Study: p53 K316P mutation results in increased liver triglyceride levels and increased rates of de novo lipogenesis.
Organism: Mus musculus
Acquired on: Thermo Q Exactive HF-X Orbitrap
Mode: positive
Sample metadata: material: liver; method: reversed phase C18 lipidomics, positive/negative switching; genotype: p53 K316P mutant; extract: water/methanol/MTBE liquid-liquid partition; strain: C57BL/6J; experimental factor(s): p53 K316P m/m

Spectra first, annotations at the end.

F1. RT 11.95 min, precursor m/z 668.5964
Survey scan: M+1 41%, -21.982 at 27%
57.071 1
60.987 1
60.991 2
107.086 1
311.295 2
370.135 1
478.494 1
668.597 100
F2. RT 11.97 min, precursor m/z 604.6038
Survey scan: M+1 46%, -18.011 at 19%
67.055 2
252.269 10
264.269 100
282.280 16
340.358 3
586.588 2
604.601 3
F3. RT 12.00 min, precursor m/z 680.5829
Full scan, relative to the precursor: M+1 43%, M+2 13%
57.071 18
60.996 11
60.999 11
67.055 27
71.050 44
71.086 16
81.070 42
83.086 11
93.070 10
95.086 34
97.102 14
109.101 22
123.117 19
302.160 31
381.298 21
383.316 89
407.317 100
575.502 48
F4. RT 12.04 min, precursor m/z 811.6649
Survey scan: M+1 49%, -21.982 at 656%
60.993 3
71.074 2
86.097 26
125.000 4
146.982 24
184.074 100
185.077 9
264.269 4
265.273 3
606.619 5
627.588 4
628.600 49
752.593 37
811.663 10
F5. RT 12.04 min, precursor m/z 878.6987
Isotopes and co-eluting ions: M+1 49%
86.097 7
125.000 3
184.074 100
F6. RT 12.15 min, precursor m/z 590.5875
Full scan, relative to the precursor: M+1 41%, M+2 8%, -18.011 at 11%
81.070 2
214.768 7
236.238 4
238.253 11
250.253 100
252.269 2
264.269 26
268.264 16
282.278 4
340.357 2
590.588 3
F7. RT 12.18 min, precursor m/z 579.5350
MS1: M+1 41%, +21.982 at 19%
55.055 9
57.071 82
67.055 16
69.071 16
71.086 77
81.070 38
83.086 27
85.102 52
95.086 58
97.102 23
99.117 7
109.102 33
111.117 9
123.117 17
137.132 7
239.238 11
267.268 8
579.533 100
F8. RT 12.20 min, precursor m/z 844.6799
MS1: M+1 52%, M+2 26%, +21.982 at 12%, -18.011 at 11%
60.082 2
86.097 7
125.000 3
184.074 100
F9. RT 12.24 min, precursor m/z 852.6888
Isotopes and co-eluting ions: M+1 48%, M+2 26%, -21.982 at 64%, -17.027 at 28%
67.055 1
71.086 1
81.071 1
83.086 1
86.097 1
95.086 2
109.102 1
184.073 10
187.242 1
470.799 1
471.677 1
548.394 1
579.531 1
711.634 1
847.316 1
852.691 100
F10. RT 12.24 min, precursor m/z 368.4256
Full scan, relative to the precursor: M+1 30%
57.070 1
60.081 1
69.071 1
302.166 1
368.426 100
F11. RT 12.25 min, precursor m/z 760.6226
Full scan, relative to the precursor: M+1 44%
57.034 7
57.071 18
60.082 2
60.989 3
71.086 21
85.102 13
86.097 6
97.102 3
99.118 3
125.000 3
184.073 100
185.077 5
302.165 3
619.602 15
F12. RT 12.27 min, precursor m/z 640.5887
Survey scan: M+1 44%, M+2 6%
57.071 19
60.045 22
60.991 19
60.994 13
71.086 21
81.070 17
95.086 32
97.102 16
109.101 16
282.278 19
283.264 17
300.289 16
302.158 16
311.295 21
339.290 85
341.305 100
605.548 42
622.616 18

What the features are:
F1 (668.5964): [M+Na]+ of Cer 42:3;O2, C42H79NO3. This ion alone may not settle the call.
Fragment ions: 57.071 C4H9+; 60.991 CHO3+; 107.086 C8H11+; 311.295 C20H39O2+; 668.597 C42H79NNaO3+ (precursor)
F2 (604.6038): Ion formula C40H78NO2+; adduct and structure open. Class: Sphingolipids.
Fragment ions: 252.269 C17H34N+; 264.269 C18H34N+; 282.280 C18H36NO+; 604.601 C40H78NO2+ (precursor)
F3 (680.5829): Ion formula C41H78NO6+; adduct and structure open. Class: Glycerolipids.
Fragment ions: 57.071 C4H9+; 67.055 C5H7+; 71.050 C4H7O+; 71.086 C5H11+; 81.070 C6H9+; 83.086 C6H11+; 93.070 C7H9+; 95.086 C7H11+; 97.102 C7H13+; 109.101 C8H13+; 123.117 C9H15+; 302.160 C14H24NO6+; 383.316 C23H43O4+; 407.317 C25H43O4+
F4 (811.6649): Ion formula C45H93N2NaO6P+; adduct and structure open. This ion alone may not settle the call.
Fragment ions: 86.097 C5H12N+; 146.982 C2H5NaO4P+; 264.269 C18H34N+; 606.619 C40H80NO2+; 752.593 C42H84NNaO6P+; 811.663 C45H93N2NaO6P+ (precursor)
F5 (878.6987): [M+H]+ of PC O-44:5, C52H96NO7P.
Fragment ions: 86.097 C5H12N+; 184.074 C5H15NO4P+
F6 (590.5875): Ion formula C39H76NO2+; adduct and structure open. Class: Sphingolipids.
Fragment ions: 238.253 C16H32N+; 250.253 C17H32N+; 264.269 C18H34N+; 268.264 C17H34NO+; 590.588 C39H76NO2+ (precursor)
F7 (579.5350): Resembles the [M+H-H2O]+ spectrum of DG 34:1 (m/z 577.5190); the precursor differs by +H2. That gives C37H71O4+. Probably two more hydrogens (a reduced form); the site is not known. Treat the relationship as a lead only.
Fragment ions: 55.055 C4H7+; 57.071 C4H9+; 67.055 C5H7+; 69.071 C5H9+; 71.086 C5H11+; 81.070 C6H9+; 83.086 C6H11+; 85.102 C6H13+; 95.086 C7H11+; 97.102 C7H13+; 99.117 C7H15+; 109.102 C8H13+; 111.117 C8H15+; 123.117 C9H15+; 137.132 C10H17+; 239.238 C16H31O+; 267.268 C18H35O+; 579.533 C37H71O4+ (precursor)
F8 (844.6799): PC 40:1, C48H94NO8P, [M+H]+; phosphatidylcholine by its class-specific fragments.
Fragment ions: 86.097 C5H12N+; 184.074 C5H15NO4P+
F9 (852.6888): ether phosphatidylcholine; PC O-42:4; C50H94NO7P; [M+H]+. Only the total of carbons and double bonds is known.
Fragment ions: 67.055 C5H7+; 71.086 C5H11+; 81.071 C6H9+; 83.086 C6H11+; 86.097 C5H12N+; 95.086 C7H11+; 109.102 C8H13+; 184.073 C5H15NO4P+; 711.634 C47H83O4+; 852.691 C50H95NO7P+ (precursor)
F10 (368.4256): Ion formula C25H54N+; adduct and structure open. Class: Organonitrogen compounds.
Fragment ions: 57.070 C4H9+; 60.081 C3H10N+; 69.071 C5H9+; 368.426 C25H54N+ (precursor)
Candidates, with the chance of each: 0.30 methyltrioctylammonium, CCCCCCCC[N+](C)(CCCCCCCC)CCCCCCCC as [M]+; 0.15 docosyl(trimethyl)azanium, CCCCCCCCCCCCCCCCCCCCCC[N+](C)(C)C as [M]+; 0.05 N,3-diethyl-N-methylicosan-3-amine, CCCCCCCCCCCCCCCCCC(CC)(CC)N(C)CC as [M+H]+; 0.50 not listed
F11 (760.6226): Ion formula C43H87NO7P+; adduct and structure open. Class: Glycerophospholipids.
Fragment ions: 57.034 C3H5O+; 57.071 C4H9+; 71.086 C5H11+; 85.102 C6H13+; 86.097 C5H12N+; 184.073 C5H15NO4P+; 619.602 C41H79O3+
F12 (640.5887): Ion formula C39H78NO5+; adduct and structure open. Class: Glycerolipids.
Fragment ions: 57.071 C4H9+; 71.086 C5H11+; 81.070 C6H9+; 95.086 C7H11+; 97.102 C7H13+; 109.101 C8H13+; 283.264 C18H35O2+; 311.295 C20H39O2+; 339.290 C21H39O3+; 341.305 C21H41O3+
